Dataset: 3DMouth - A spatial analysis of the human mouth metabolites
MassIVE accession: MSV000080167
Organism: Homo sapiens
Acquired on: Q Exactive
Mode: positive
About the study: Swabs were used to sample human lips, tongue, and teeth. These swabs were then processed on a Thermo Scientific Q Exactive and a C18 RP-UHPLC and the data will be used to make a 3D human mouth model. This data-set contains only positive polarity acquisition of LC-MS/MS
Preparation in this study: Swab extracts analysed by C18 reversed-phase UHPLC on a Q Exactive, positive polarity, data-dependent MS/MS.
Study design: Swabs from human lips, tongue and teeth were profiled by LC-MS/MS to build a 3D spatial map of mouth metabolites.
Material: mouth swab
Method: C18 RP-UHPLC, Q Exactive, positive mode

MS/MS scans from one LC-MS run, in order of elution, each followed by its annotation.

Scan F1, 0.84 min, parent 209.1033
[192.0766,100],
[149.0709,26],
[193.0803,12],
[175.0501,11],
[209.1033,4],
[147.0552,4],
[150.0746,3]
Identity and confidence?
Ion formula C9H13N4O2+; adduct and structure open. Confidence 1.00.
Fragment ions: 149.0709 C8H9N2O+ loss of CH4N2O; 192.0766 C9H10N3O2+ loss of NH3; 209.1033 C9H13N4O2+ (precursor)
Possible structures (probability): [3-(carbamoylamino)-4-methylphenyl]urea, Cc1ccc(NC(N)=O)cc1NC(N)=O as [M+H]+, p=0.19; [3-(carbamoylamino)-2-methylphenyl]urea, Cc1c(NC(N)=O)cccc1NC(N)=O as [M+H]+, p=0.06; (3-isocyanato-4-methylphenyl)urea, Cc1ccc(NC(N)=O)cc1N=C=O as [M+NH4]+, p=0.05; not listed, p=0.70

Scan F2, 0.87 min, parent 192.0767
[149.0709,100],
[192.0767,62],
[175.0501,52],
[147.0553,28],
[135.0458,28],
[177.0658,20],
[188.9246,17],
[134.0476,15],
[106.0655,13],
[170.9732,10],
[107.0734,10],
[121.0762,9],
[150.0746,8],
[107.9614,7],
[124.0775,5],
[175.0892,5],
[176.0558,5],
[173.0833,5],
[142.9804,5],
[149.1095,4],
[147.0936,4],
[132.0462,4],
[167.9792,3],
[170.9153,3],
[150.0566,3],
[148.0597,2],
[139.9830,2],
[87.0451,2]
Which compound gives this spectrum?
Ion formula C9H10N3O2+; adduct and structure open. Confidence 1.00. Co-elutes with F1, which gives this ion as a fragment: possibly formed in the source.
Fragment ions: 106.0655 C7H8N+ loss of C2H2N2O2; 121.0762 C7H9N2+ loss of C2HNO2; 124.0775 C7H10NO+ loss of C2N2O; 132.0462 C8H6NO+ loss of CH4N2O; 135.0458 C8H7O2+ loss of CH3N3; 147.0553 C8H7N2O+ loss of CH3NO; 149.0709 C8H9N2O+ loss of HNCO; 175.0501 C9H7N2O2+ loss of NH3; 192.0767 C9H10N3O2+ (precursor)

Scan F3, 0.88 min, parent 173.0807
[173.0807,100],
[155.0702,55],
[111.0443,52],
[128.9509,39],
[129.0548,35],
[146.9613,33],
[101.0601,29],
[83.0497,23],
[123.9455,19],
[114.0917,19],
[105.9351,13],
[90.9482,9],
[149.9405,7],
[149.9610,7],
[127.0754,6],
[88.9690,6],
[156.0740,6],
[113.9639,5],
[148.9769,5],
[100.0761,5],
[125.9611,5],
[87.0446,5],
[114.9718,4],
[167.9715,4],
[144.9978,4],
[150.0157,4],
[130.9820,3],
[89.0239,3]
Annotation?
Ion formula C8H13O4+; adduct and structure open. May be an in-source fragment. Confidence 0.99.
Fragment ions: 83.0497 C5H7O+ loss of C3H6O3; 87.0446 C4H7O2+ loss of C4H6O2; 89.0239 C3H5O3+ loss of C5H8O; 101.0601 C5H9O2+ loss of C3H4O2; 111.0443 C6H7O2+ loss of C2H6O2; 127.0754 C7H11O2+ loss of CH2O2; 129.0548 C6H9O3+ loss of C2H4O

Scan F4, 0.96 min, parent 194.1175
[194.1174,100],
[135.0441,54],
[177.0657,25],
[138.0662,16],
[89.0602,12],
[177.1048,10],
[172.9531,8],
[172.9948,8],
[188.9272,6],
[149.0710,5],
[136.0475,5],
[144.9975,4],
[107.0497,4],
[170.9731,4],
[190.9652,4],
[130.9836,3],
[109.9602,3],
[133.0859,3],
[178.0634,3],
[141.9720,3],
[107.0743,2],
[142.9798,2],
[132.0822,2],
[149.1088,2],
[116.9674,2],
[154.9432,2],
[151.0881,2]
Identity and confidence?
Ion formula C11H16NO2+; adduct and structure open. Confidence 0.98.
Fragment ions: 107.0497 C7H7O+ loss of C4H9NO; 135.0441 C8H7O2+ loss of C3H9N; 194.1174 C11H16NO2+ (precursor)

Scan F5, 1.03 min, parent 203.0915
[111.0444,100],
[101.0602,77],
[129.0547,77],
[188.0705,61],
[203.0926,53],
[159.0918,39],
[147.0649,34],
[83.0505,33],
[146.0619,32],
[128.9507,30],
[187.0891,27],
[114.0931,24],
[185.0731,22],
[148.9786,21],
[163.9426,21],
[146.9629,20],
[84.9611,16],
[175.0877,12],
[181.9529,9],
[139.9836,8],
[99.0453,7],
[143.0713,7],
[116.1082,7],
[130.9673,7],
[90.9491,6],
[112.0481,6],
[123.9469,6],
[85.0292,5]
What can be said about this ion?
Ion formula C9H15O5+; adduct and structure open. Confidence 0.91.
Fragment ions: 83.0505 C5H7O+; 85.0292 C4H5O2+; 99.0453 C5H7O2+; 101.0602 C5H9O2+; 111.0444 C6H7O2+ loss of C3H8O3; 129.0547 C6H9O3+ loss of C3H6O2; 143.0713 C7H11O3+ loss of C2H4O2; 147.0649 C6H11O4+ loss of C3H4O; 203.0926 C9H15O5+ (precursor)

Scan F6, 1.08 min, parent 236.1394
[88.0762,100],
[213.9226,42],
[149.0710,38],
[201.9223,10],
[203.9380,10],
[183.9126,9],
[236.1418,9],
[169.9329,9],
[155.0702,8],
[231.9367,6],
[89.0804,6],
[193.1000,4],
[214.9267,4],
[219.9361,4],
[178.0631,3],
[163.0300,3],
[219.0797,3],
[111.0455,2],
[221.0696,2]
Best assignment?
Likely formula C12H17N3O2 ([M+H]+, ion C12H18N3O2+). Confidence 0.95.
Fragment ions: 88.0762 C4H10NO+; 149.0710 C8H9N2O+ loss of C4H9NO; 193.1000 C10H13N2O2+ loss of C2H5N; 236.1418 C12H18N3O2+ (precursor)
Possible structures for C12H17N3O2 [M+H]+ (probability): N-(3-amino-4-methylphenyl)morpholine-4-carboxamide, Cc1ccc(NC(=O)N2CCOCC2)cc1N, p=0.23; N-(5-amino-2-methylphenyl)morpholine-4-carboxamide, Cc1ccc(N)cc1NC(=O)N1CCOCC1, p=0.05; not listed, p=0.72

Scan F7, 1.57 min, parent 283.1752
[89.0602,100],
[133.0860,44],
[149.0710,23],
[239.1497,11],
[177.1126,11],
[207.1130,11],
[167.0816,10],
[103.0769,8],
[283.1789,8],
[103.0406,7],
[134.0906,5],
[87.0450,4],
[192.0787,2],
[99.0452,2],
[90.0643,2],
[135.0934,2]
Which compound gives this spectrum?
Tentative: Hexaethylene glycol (C12H26O7, [M+H]+), OCCOCCOCCOCCOCCOCCO, or a close isomer.
Fragment ions: 87.0450 C4H7O2+; 89.0602 C4H9O2+; 177.1126 C8H17O4+; 239.1497 C10H23O6+ loss of C2H4O; 283.1789 C12H27O7+ (precursor)

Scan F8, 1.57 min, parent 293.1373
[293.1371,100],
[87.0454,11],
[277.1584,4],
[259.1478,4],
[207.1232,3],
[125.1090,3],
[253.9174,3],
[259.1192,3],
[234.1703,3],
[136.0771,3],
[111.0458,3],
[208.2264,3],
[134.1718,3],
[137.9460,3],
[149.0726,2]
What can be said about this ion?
Ion formula C12H17N6O3+; adduct and structure open. Another ion of the same compound would help confirm this. Confidence 0.93.
Fragment ions: 87.0454 C4H7O2+; 111.0458 C6H7O2+; 125.1090 C7H13N2+; 136.0771 C8H10NO+; 149.0726 C8H9N2O+; 207.1232 C10H15N4O+ loss of C2H2N2O2; 293.1371 C12H17N6O3+ (precursor)
